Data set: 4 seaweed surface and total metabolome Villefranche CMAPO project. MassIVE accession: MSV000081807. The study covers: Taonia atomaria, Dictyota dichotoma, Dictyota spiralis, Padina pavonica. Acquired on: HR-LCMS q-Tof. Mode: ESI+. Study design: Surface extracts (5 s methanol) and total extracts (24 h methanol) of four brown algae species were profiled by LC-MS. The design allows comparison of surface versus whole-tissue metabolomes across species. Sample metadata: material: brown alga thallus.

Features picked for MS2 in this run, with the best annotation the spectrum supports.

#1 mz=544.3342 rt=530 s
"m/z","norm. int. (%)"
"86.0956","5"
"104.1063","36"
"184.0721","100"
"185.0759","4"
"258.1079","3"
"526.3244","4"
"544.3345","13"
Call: Fragments are those of a lysophosphatidylcholine. Mass fits LPC 20:4, C28H50NO7P, as [M+H]+.
Fragment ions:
- 544.3345 = C28H51NO7P+ (precursor)
- 526.3244 = C28H49NO6P+
- 184.0721 = C5H15NO4P+
- 104.1063 = C5H14NO+
- 86.0956 = C5H12N+

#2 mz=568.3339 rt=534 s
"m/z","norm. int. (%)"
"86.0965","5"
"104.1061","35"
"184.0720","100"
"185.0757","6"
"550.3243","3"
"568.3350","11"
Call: Level 3: LPC 22:6 | C30H50NO7P | [M+H]+.
Fragment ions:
- 568.3350 = C30H51NO7P+ (precursor)
- 184.0720 = C5H15NO4P+
- 104.1061 = C5H14NO+
- 86.0965 = C5H12N+

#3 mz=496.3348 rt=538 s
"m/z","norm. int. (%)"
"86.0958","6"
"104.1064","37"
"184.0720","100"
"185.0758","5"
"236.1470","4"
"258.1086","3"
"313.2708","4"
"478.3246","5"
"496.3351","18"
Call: Fragments are those of a lysophosphatidylcholine. Mass fits LPC 16:0, C24H50NO7P, as [M+H]+.
Fragment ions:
- 496.3351 = C24H51NO7P+ (precursor)
- 478.3246 = C24H49NO6P+
- 313.2708 = C19H37O3+
- 184.0720 = C5H15NO4P+
- 104.1064 = C5H14NO+
- 86.0958 = C5H12N+

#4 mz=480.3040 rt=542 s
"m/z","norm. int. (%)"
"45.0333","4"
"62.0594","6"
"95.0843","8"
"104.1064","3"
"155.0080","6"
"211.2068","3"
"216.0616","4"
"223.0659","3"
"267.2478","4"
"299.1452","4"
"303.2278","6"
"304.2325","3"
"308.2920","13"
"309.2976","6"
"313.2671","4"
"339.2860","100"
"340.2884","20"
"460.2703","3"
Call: Fragments are those of a lysophosphatidylethanolamine. Mass fits LPE 18:1, C23H46NO7P, as [M+H]+.
Fragment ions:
- 339.2860 = C21H39O3+
- 308.2920 = C20H38NO+
- 216.0616 = C5H15NO6P+
- 95.0843 = C7H11+
- 62.0594 = C2H8NO+

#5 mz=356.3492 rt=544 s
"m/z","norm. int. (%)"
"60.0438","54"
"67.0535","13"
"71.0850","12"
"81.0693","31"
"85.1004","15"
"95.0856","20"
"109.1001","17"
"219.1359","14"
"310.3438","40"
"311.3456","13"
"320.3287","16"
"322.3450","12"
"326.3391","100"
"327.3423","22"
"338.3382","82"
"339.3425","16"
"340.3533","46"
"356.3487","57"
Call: C22H46NO2+; most likely C22H45NO2 as [M+H]+. No structure assigned. (p = 0.80).
Structure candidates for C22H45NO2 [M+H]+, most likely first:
- 2-amino-1-hydroxydocosan-3-one, CCCCCCCCCCCCCCCCCCCC(=O)C(N)CO: 0.16
- other: 0.84
Fragment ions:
- 356.3487 = C22H46NO2+ (precursor)
- 338.3382 = C22H44NO+
- 326.3391 = C21H44NO+
- 320.3287 = C22H42N+
- 310.3438 = C21H44N+
- 109.1001 = C8H13+
- 95.0856 = C7H11+
- 85.1004 = C6H13+
- 81.0693 = C6H9+
- 71.0850 = C5H11+
- 67.0535 = C5H7+
- 60.0438 = C2H6NO+

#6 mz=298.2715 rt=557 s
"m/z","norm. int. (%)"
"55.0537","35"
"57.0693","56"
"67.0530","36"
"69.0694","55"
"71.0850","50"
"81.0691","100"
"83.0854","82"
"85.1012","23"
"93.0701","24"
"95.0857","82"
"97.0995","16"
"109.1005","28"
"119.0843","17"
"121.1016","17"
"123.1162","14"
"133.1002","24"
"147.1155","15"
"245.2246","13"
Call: Ion formula C18H36NO2+; adduct and structure open. (p = 1.00).
Fragment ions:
- 245.2246 = C18H29+
- 147.1155 = C11H15+
- 133.1002 = C10H13+
- 123.1162 = C9H15+
- 119.0843 = C9H11+
- 109.1005 = C8H13+
- 95.0857 = C7H11+
- 93.0701 = C7H9+
- 85.1012 = C6H13+
- 83.0854 = C6H11+
- 81.0691 = C6H9+
- 71.0850 = C5H11+
- 69.0694 = C5H9+
- 67.0530 = C5H7+
- 57.0693 = C4H9+
- 55.0537 = C4H7+

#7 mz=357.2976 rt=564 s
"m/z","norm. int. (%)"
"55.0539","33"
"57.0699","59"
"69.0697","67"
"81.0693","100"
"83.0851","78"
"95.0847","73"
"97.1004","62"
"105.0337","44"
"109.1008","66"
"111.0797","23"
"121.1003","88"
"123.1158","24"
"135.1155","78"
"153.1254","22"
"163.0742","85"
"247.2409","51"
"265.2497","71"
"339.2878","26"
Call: [M+H]+ of MG 18:1, C21H40O4. (p = 0.93).
Fragment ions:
- 339.2878 = C21H39O3+
- 265.2497 = C18H33O+
- 247.2409 = C18H31+
- 135.1155 = C10H15+
- 123.1158 = C9H15+
- 121.1003 = C9H13+
- 111.0797 = C7H11O+
- 109.1008 = C8H13+
- 105.0337 = C7H5O+
- 97.1004 = C7H13+
- 95.0847 = C7H11+
- 83.0851 = C6H11+
- 81.0693 = C6H9+
- 69.0697 = C5H9+
- 57.0699 = C4H9+
- 55.0539 = C4H7+

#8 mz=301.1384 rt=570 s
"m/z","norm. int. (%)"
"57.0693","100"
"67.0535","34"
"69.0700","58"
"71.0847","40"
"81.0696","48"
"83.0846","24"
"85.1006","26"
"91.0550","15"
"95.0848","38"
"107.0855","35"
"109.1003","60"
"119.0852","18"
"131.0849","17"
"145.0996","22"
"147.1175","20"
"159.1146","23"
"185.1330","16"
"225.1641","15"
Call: C16H22NaO4+; most likely C16H22O4 as [M+Na]+. No structure assigned. (p = 0.93).
Fragment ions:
- 145.0996 = C11H13+
- 131.0849 = C10H11+
- 119.0852 = C9H11+
- 109.1003 = C8H13+
- 107.0855 = C8H11+
- 95.0848 = C7H11+
- 85.1006 = C6H13+
- 83.0846 = C6H11+
- 81.0696 = C6H9+
- 71.0847 = C5H11+
- 69.0700 = C5H9+
- 67.0535 = C5H7+
- 57.0693 = C4H9+

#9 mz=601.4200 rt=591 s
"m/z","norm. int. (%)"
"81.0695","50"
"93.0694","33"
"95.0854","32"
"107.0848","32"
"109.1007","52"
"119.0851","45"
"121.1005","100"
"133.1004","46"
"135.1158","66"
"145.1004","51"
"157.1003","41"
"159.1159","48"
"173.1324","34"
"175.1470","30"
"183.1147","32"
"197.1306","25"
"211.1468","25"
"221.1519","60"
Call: Ion formula C40H57O4+; adduct and structure open. (p = 1.00).
Fragment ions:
- 221.1519 = C14H21O2+
- 211.1468 = C16H19+
- 197.1306 = C15H17+
- 183.1147 = C14H15+
- 175.1470 = C13H19+
- 173.1324 = C13H17+
- 159.1159 = C12H15+
- 157.1003 = C12H13+
- 145.1004 = C11H13+
- 135.1158 = C10H15+
- 133.1004 = C10H13+
- 121.1005 = C9H13+
- 119.0851 = C9H11+
- 109.1007 = C8H13+
- 107.0848 = C8H11+
- 95.0854 = C7H11+
- 93.0694 = C7H9+
- 81.0695 = C6H9+

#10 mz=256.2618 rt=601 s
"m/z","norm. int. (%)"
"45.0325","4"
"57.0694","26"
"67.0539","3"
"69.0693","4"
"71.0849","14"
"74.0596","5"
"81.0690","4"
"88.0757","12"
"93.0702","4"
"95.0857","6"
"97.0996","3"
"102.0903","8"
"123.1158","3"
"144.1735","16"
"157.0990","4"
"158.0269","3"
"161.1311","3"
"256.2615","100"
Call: C16H34NO+; most likely C16H33NO as [M+H]+. No structure assigned. (p = 1.00).
Structure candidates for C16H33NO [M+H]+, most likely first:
- Palmitamide, CCCCCCCCCCCCCCCC(N)=O: 0.20
- other: 0.80
Fragment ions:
- 256.2615 = C16H34NO+ (precursor)
- 144.1735 = C9H22N+
- 123.1158 = C9H15+
- 102.0903 = C5H12NO+
- 97.0996 = C7H13+
- 95.0857 = C7H11+
- 93.0702 = C7H9+
- 88.0757 = C4H10NO+
- 81.0690 = C6H9+
- 74.0596 = C3H8NO+
- 71.0849 = C5H11+
- 69.0693 = C5H9+
- 67.0539 = C5H7+
- 57.0694 = C4H9+
- 45.0325 = C2H5O+

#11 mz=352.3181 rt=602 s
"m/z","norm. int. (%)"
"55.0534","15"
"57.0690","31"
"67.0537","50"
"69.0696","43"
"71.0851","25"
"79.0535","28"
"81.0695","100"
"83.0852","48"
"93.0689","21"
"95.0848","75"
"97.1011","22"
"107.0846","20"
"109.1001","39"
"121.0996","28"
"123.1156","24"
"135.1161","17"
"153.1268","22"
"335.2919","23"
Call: Ion formula C22H42NO2+; adduct and structure open. (p = 0.92).
Fragment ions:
- 335.2919 = C22H39O2+
- 153.1268 = C10H17O+
- 135.1161 = C10H15+
- 123.1156 = C9H15+
- 121.0996 = C9H13+
- 109.1001 = C8H13+
- 107.0846 = C8H11+
- 97.1011 = C7H13+
- 95.0848 = C7H11+
- 93.0689 = C7H9+
- 83.0852 = C6H11+
- 81.0695 = C6H9+
- 79.0535 = C6H7+
- 71.0851 = C5H11+
- 69.0696 = C5H9+
- 67.0537 = C5H7+
- 57.0690 = C4H9+
- 55.0534 = C4H7+

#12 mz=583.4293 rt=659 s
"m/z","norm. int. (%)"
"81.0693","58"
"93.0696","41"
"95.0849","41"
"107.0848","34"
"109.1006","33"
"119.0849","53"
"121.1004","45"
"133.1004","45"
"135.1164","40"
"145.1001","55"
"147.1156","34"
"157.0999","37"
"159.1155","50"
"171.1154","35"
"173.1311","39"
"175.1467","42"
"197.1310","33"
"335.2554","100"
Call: Formula C37H58O5 ([M+H]+), rings plus double bonds: 9. No structure assigned.
Fragment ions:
- 335.2554 = C21H35O3+
- 197.1310 = C15H17+
- 175.1467 = C13H19+
- 173.1311 = C13H17+
- 171.1154 = C13H15+
- 159.1155 = C12H15+
- 157.0999 = C12H13+
- 147.1156 = C11H15+
- 145.1001 = C11H13+
- 135.1164 = C10H15+
- 133.1004 = C10H13+
- 121.1004 = C9H13+
- 119.0849 = C9H11+
- 109.1006 = C8H13+
- 107.0848 = C8H11+
- 95.0849 = C7H11+
- 93.0696 = C7H9+
- 81.0693 = C6H9+

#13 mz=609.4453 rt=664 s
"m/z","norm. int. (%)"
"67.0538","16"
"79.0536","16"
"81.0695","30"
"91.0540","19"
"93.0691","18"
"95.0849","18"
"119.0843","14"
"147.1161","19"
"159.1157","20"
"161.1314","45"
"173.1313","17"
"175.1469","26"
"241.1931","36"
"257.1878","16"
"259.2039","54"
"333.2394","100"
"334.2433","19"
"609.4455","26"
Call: Ion formula probably C39H61O5+.
Fragment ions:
- 609.4455 = C39H61O5+ (precursor)
- 333.2394 = C21H33O3+
- 259.2039 = C18H27O+
- 257.1878 = C18H25O+
- 241.1931 = C18H25+
- 175.1469 = C13H19+
- 173.1313 = C13H17+
- 161.1314 = C12H17+
- 159.1157 = C12H15+
- 147.1161 = C11H15+
- 119.0843 = C9H11+
- 95.0849 = C7H11+
- 93.0691 = C7H9+
- 91.0540 = C7H7+
- 81.0695 = C6H9+
- 79.0536 = C6H7+
- 67.0538 = C5H7+

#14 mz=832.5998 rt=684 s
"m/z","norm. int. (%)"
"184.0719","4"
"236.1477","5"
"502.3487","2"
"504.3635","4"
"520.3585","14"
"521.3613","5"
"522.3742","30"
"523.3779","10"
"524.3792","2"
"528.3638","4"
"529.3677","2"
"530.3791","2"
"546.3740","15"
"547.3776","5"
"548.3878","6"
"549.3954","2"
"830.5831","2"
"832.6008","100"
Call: [M+H]+ of DGTS 42:10, C52H81NO7 (rule-based lipid annotation).
Fragment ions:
- 832.6008 = C52H82NO7+ (precursor)
- 546.3740 = C32H52NO6+
- 530.3791 = C32H52NO5+
- 528.3638 = C32H50NO5+
- 522.3742 = C30H52NO6+
- 520.3585 = C30H50NO6+
- 504.3635 = C30H50NO5+
- 502.3487 = C30H48NO5+
- 236.1477 = C10H22NO5+

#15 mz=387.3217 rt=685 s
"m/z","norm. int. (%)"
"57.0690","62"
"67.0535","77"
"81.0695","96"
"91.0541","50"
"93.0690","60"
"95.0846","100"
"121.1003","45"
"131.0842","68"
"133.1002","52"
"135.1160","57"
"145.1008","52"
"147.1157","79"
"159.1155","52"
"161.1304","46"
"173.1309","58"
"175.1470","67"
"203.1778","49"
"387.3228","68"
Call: Ion formula C26H43O2+; adduct and structure open. (p = 0.99).
Fragment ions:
- 387.3228 = C26H43O2+ (precursor)
- 203.1778 = C15H23+
- 175.1470 = C13H19+
- 173.1309 = C13H17+
- 159.1155 = C12H15+
- 147.1157 = C11H15+
- 145.1008 = C11H13+
- 135.1160 = C10H15+
- 133.1002 = C10H13+
- 131.0842 = C10H11+
- 121.1003 = C9H13+
- 95.0846 = C7H11+
- 93.0690 = C7H9+
- 91.0541 = C7H7+
- 81.0695 = C6H9+
- 67.0535 = C5H7+
- 57.0690 = C4H9+

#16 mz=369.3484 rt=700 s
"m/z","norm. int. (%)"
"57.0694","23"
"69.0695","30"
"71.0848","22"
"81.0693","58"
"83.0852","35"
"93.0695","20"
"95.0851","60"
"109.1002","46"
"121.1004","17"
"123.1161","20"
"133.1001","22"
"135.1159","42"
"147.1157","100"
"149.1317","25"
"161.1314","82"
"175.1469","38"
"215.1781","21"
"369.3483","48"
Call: Ion formula C27H45+; adduct and structure open. (p = 1.00).
Fragment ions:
- 369.3483 = C27H45+ (precursor)
- 215.1781 = C16H23+
- 175.1469 = C13H19+
- 161.1314 = C12H17+
- 149.1317 = C11H17+
- 147.1157 = C11H15+
- 135.1159 = C10H15+
- 133.1001 = C10H13+
- 123.1161 = C9H15+
- 121.1004 = C9H13+
- 109.1002 = C8H13+
- 95.0851 = C7H11+
- 93.0695 = C7H9+
- 83.0852 = C6H11+
- 81.0693 = C6H9+
- 71.0848 = C5H11+
- 69.0695 = C5H9+
- 57.0694 = C4H9+

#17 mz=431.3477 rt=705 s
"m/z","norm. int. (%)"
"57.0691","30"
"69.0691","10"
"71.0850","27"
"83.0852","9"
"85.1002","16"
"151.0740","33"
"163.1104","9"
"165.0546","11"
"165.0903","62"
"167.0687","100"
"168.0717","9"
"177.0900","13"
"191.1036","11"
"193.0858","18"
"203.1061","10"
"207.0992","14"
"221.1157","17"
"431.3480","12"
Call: Ion formula C28H47O3+; adduct and structure open. (p = 0.93).
Structure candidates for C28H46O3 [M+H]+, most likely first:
- CC(=CCC1=C(O)C(C)=C(C)C(=O)C1=O)CCCC(C)CCCC(C)CCCC(C)C: 0.12
- CC1=C(C)C2=C(CCC(C)(CCCC(C)CCCC(C)CCCC(C)C)O2)C(=O)C1=O: 0.03
- Cc1c(O)cc2c(c1C)OC(C)(CCCC(C)CCCC(C)CCCC(C)C)CC2=O: 0.03
- other: 0.82
Fragment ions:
- 431.3480 = C28H47O3+ (precursor)
- 221.1157 = C13H17O3+
- 207.0992 = C12H15O3+
- 203.1061 = C13H15O2+
- 177.0900 = C11H13O2+
- 167.0687 = C9H11O3+
- 165.0903 = C10H13O2+
- 165.0546 = C9H9O3+
- 163.1104 = C11H15O+
- 151.0740 = C9H11O2+
- 85.1002 = C6H13+
- 83.0852 = C6H11+
- 71.0850 = C5H11+
- 69.0691 = C5H9+
- 57.0691 = C4H9+

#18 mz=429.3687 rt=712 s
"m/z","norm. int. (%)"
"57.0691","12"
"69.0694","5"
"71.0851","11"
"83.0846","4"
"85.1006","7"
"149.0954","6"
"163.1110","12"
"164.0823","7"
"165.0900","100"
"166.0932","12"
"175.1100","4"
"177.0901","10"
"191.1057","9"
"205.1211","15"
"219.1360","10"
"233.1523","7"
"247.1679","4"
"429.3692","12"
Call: Ion formula C29H49O2+; adduct and structure open. Class: Prenol lipids. (p = 0.98).
Structure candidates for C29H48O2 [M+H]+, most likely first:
- Cc1c(C)c2c(c(C)c1O)CCC(C)(C=CCC(C)CCCC(C)CCCC(C)C)O2: 0.26
- other: 0.74
Fragment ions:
- 429.3692 = C29H49O2+ (precursor)
- 247.1679 = C16H23O2+
- 233.1523 = C15H21O2+
- 219.1360 = C14H19O2+
- 205.1211 = C13H17O2+
- 191.1057 = C12H15O2+
- 177.0901 = C11H13O2+
- 175.1100 = C12H15O+
- 165.0900 = C10H13O2+
- 163.1110 = C11H15O+
- 149.0954 = C10H13O+
- 85.1006 = C6H13+
- 83.0846 = C6H11+
- 71.0851 = C5H11+
- 69.0694 = C5H9+
- 57.0691 = C4H9+

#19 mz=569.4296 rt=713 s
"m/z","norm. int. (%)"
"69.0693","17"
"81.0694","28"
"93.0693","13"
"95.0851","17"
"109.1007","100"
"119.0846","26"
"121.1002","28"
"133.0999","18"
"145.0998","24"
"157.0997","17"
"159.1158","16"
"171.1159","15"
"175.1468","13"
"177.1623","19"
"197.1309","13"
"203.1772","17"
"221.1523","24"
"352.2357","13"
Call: C40H57O2+; most likely C40H56O2 as [M+H]+. No structure assigned. (p = 0.90).
Structure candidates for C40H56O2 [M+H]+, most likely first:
- Zeaxanthin, CC(C=CC=C(C)C=CC1=C(C)CC(O)CC1(C)C)=CC=CC=C(C)C=CC=C(C)C=CC1=C(C)CC(O)CC1(C)C: 0.30
- CC(C=CC=C(C)C=CC1=C(C)CCCC1(C)C)=CC=CC=C(C)C=CC=C(C)C1=CC2C(C)(C)CC(O)CC2(C)O1: 0.05
- Cryptocapsin, CC(C=CC=C(C)C=CC(=O)C1(C)CC(O)CC1(C)C)=CC=CC=C(C)C=CC=C(C)C=CC1=C(C)CCCC1(C)C: 0.04
- other: 0.61
Fragment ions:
- 352.2357 = C24H32O2+•
- 221.1523 = C14H21O2+
- 203.1772 = C15H23+
- 197.1309 = C15H17+
- 177.1623 = C13H21+
- 175.1468 = C13H19+
- 171.1159 = C13H15+
- 159.1158 = C12H15+
- 157.0997 = C12H13+
- 145.0998 = C11H13+
- 133.0999 = C10H13+
- 121.1002 = C9H13+
- 119.0846 = C9H11+
- 109.1007 = C8H13+
- 95.0851 = C7H11+
- 93.0693 = C7H9+
- 81.0694 = C6H9+
- 69.0693 = C5H9+

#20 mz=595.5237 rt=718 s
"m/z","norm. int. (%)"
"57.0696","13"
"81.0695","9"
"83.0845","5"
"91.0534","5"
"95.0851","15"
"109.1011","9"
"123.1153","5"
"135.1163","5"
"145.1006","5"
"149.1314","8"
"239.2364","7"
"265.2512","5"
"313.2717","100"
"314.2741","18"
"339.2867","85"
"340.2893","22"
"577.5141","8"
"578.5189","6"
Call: Ion formula probably C37H71O5+.
Fragment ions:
- 577.5141 = C37H69O4+
- 339.2867 = C21H39O3+
- 313.2717 = C19H37O3+
- 265.2512 = C18H33O+
- 239.2364 = C16H31O+
- 149.1314 = C11H17+
- 145.1006 = C11H13+
- 135.1163 = C10H15+
- 123.1153 = C9H15+
- 109.1011 = C8H13+
- 95.0851 = C7H11+
- 91.0534 = C7H7+
- 83.0845 = C6H11+
- 81.0695 = C6H9+
- 57.0696 = C4H9+

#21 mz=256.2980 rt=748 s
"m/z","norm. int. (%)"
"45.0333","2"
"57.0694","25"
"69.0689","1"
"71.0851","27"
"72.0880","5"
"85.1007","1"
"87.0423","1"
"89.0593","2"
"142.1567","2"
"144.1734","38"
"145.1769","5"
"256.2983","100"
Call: Ion formula C17H38N+; adduct and structure open. (p = 1.00).
Fragment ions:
- 256.2983 = C17H38N+ (precursor)
- 144.1734 = C9H22N+
- 71.0851 = C5H11+
- 57.0694 = C4H9+

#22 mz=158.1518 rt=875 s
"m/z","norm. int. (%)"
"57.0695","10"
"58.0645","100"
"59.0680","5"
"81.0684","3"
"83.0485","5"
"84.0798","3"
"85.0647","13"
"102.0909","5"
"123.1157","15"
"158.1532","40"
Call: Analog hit: 1,2,2,6,6-Pentamethylpiperidin-4-ol | CN1C(C)(C)CC(O)CC1(C)C | [M+H]+ | delta -14.0157 | -CH2. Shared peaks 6, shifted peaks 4. That gives C9H19NO ([M+H]+). Reads as one CH2 fewer (demethylated form or lower homolog).
Fragment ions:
- 158.1532 = C9H20NO+ (precursor)
- 123.1157 = C9H15+
- 102.0909 = C5H12NO+
- 85.0647 = C5H9O+
- 84.0798 = C5H10N+
- 81.0684 = C6H9+
- 58.0645 = C3H8N+
- 57.0695 = C4H9+

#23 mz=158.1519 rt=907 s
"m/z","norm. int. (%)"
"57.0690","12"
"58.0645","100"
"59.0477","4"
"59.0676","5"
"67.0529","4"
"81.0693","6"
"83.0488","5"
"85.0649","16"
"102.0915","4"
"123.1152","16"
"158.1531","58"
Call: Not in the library, but it fragments like 1,2,2,6,6-Pentamethylpiperidin-4-ol (CN1C(C)(C)CC(O)CC1(C)C) offset by -14.0157 = -CH2. (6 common, 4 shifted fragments) So [M+H]+ of C9H19NO. Likely change: one CH2 fewer (demethylated form or lower homolog).
Fragment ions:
- 158.1531 = C9H20NO+ (precursor)
- 123.1152 = C9H15+
- 102.0915 = C5H12NO+
- 85.0649 = C5H9O+
- 81.0693 = C6H9+
- 67.0529 = C5H7+
- 58.0645 = C3H8N+
- 57.0690 = C4H9+
